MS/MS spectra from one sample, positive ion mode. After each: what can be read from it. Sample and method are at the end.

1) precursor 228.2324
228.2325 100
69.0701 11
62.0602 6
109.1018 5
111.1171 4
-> Peaks explained: 109.1018 C8H13+, 69.0701 C5H9+, 62.0602 C2H8NO+. The ion is C14H30NO+. (p = 0.98). RT 4.3 min. Energy setting: 30.

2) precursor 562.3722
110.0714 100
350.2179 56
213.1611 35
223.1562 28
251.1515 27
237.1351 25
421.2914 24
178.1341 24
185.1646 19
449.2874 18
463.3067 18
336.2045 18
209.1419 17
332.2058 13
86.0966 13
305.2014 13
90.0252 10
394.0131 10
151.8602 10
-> Assigned ions: 449.2874 C22H37N6O4+, 237.1351 C11H17N4O2+, 223.1562 C11H19N4O+, 185.1646 C10H21N2O+, 178.1341 C10H16N3+, 110.0714 C5H8N3+. C28H48N7O5+; most likely C28H47N7O5 as [M+H]+. No structure assigned. (p = 0.91). RT 4.6 min. Energy setting: 30.

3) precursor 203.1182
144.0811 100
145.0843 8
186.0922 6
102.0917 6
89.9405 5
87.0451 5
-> C12H15N2O+; most likely C12H14N2O as [M+H]+. No structure assigned. Class: Indoles and derivatives. (p = 0.96). RT 4.5 min. Energy setting: 30.
Structure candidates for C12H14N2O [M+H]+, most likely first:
N-Acetyltryptamine, CC(=O)NCCc1c[nH]c2ccccc12 0.19
something else 0.81

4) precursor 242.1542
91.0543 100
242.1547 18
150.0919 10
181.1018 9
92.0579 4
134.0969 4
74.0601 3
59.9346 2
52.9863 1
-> Peaks explained: 181.1018 C14H13+, 150.0919 C9H12NO+, 91.0543 C7H7+. The ion is C16H20NO+. (p = 1.00). RT 4.1 min. Energy setting: 30.

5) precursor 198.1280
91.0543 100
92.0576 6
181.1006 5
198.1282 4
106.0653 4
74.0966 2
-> The ion is C14H16N+. Class: Benzene and substituted derivatives. (p = 1.00). RT 4.1 min. Energy setting: 30.

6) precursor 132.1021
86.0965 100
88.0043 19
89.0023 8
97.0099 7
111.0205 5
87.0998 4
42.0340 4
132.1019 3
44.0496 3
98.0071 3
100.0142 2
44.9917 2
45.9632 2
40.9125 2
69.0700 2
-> C6H14NO2+; most likely C6H13NO2 as [M+H]+. No structure assigned. (p = 0.98). RT 4.2 min. Energy setting: 30.
Structure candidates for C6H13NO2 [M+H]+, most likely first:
Leucine, CC(C)CC(N)C(=O)O 0.13
Isoleucine, CCC(C)C(N)C(=O)O 0.06
Norleucine, CCCCC(N)C(=O)O 0.04
something else 0.77

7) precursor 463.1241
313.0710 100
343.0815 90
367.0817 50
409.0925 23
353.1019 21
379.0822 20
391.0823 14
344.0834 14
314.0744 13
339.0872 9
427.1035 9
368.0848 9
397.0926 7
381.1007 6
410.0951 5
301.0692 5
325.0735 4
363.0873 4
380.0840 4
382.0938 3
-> Assigned ions: 409.0925 C22H17O8+, 367.0817 C20H15O7+, 343.0815 C18H15O7+, 313.0710 C17H13O6+. The ion is C22H23O11+. Class: Flavonoids. (p = 1.00). RT 4.0 min. Energy setting: 30.

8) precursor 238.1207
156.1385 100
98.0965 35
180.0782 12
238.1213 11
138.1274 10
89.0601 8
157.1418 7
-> The ion is C11H21KNO2+. Another ion of the same compound would help confirm this. (p = 0.91). RT 4.7 min. Energy setting: 30.

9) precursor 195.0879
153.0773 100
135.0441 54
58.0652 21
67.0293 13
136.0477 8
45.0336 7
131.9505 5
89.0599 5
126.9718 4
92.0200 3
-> Assigned ions: 153.0773 C6H9N4O+, 67.0293 C3H3N2+, 58.0652 C3H8N+, 45.0336 C2H5O+. The ion is C8H11N4O2+. (p = 0.93). RT 4.1 min. Energy setting: 30.

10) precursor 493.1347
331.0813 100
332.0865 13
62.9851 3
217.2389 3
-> The ion is C23H25O12+. Class: Flavonoids. (p = 1.00). RT 4.2 min. Energy setting: 30.

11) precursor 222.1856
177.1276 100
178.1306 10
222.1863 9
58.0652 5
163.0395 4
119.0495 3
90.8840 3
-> Fragments: 177.1276 C12H17O+, 58.0652 C3H8N+. The ion is C14H24NO+. (p = 1.00). RT 4.5 min. Energy setting: 30.

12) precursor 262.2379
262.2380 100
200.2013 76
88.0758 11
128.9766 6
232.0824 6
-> Peaks explained: 200.2013 C12H26NO+, 88.0758 C4H10NO+. The ion is C14H32NO3+. (p = 0.94). RT 4.3 min. Energy setting: 30.

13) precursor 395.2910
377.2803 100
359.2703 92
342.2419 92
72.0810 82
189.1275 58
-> Fragments: 377.2803 C22H37N2O3+, 359.2703 C22H35N2O2+. The ion is C22H39N2O4+. (p = 0.98). RT 4.2 min. Energy setting: 30.

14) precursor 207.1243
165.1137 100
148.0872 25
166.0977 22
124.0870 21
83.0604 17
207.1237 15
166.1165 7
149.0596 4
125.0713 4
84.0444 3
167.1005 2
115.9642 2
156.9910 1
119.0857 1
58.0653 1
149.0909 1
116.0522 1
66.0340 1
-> Peaks explained: 166.0977 C8H12N3O+, 165.1137 C8H13N4+, 148.0872 C8H10N3+, 124.0870 C6H10N3+, 83.0604 C4H7N2+. C10H15N4O+; most likely C10H14N4O as [M+H]+. No structure assigned. (p = 0.80). RT 4.6 min. Energy setting: 30.

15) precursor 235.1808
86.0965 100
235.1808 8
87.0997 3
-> C14H23N2O+; most likely C14H22N2O as [M+H]+. No structure assigned. (p = 0.99). RT 4.0 min. Energy setting: 30.

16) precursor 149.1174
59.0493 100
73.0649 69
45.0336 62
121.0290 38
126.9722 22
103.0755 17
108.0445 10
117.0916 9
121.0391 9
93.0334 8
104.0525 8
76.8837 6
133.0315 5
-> Main product ions: 117.0916 C6H13O2+, 103.0755 C5H11O2+, 73.0649 C4H9O+, 59.0493 C3H7O+, 45.0336 C2H5O+. C7H17O3+; most likely C7H16O3 as [M+H]+. No structure assigned. Class: Organooxygen compounds. (p = 0.99). RT 3.9 min. Energy setting: 30.
Structure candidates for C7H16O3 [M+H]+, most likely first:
1-ethoxy-2-(2-methoxyethoxy)ethane, CCOCCOCCOC 0.46
something else 0.54

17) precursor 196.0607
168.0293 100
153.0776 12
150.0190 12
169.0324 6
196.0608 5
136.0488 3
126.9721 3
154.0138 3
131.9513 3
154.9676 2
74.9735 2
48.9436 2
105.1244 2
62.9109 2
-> Main product ions: 168.0293 C7H6NO4+, 150.0190 C7H4NO3+. C9H10NO4+; most likely C9H9NO4 as [M+H]+. No structure assigned. (p = 0.90). RT 4.6 min. Energy setting: 30.
Structure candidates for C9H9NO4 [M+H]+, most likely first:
ethyl 3-nitrobenzoate, CCOC(=O)c1cccc([N+](=O)[O-])c1 0.08
ethyl 4-nitrobenzoate, CCOC(=O)c1ccc([N+](=O)[O-])cc1 0.05
something else 0.87

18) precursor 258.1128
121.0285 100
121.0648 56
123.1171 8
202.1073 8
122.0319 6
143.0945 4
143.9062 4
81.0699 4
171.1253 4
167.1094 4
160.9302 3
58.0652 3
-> Peaks explained: 121.0648 C8H9O+, 121.0285 C7H5O2+. The ion is C15H16NO3+. (p = 1.00). RT 4.3 min. Energy setting: 30.

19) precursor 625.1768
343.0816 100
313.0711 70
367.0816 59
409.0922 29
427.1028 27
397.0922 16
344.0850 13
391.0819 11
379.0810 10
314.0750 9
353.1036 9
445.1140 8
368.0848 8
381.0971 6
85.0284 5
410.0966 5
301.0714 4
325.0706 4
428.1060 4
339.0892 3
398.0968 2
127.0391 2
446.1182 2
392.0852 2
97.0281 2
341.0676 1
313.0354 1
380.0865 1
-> The ion is C28H33O16+. Class: Flavonoids. (p = 1.00). RT 3.9 min. Energy setting: 30.

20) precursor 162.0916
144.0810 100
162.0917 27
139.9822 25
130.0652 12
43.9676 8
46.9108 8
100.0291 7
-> Assigned ions: 144.0810 C10H10N+, 130.0652 C9H8N+. C10H12NO+; most likely C10H11NO as [M+H]+. No structure assigned. (p = 0.97). RT 4.6 min. Energy setting: 30.
Structure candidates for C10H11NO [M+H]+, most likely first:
Indole-3-ethanol, OCCc1c[nH]c2ccccc12 0.35
something else 0.65

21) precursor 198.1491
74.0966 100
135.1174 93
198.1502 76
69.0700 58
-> Fragment formulas: 135.1174 C10H15+, 74.0966 C4H12N+, 69.0700 C5H9+. The ion is C11H20NO2+. (p = 0.98). RT 4.5 min. Energy setting: 30.

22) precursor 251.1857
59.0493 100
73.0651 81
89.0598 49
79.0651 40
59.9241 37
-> Fragments: 89.0598 C4H9O2+, 73.0651 C4H9O+, 59.0493 C3H7O+. The ion is C12H27O5+. (p = 0.95). RT 4.4 min. Energy setting: 30.
Structure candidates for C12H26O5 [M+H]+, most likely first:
3,6,9,12,15-Pentaoxaheptadecane, CCOCCOCCOCCOCCOCC 0.26
Tetrapropylene glycol, CC(O)COC(C)COC(C)COC(C)CO 0.08
CC(O)COC(C)COCC(C)OCC(C)O 0.05
something else 0.61

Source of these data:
MS platform: Thermo Orbitrap Exploris 120
Group: thermophile
Method: positive ion mode
Strain: isolate CR2
Treatment: thermophilic isolate inoculated, 55 C for 48 hours
Material: sterilized milk culture
Run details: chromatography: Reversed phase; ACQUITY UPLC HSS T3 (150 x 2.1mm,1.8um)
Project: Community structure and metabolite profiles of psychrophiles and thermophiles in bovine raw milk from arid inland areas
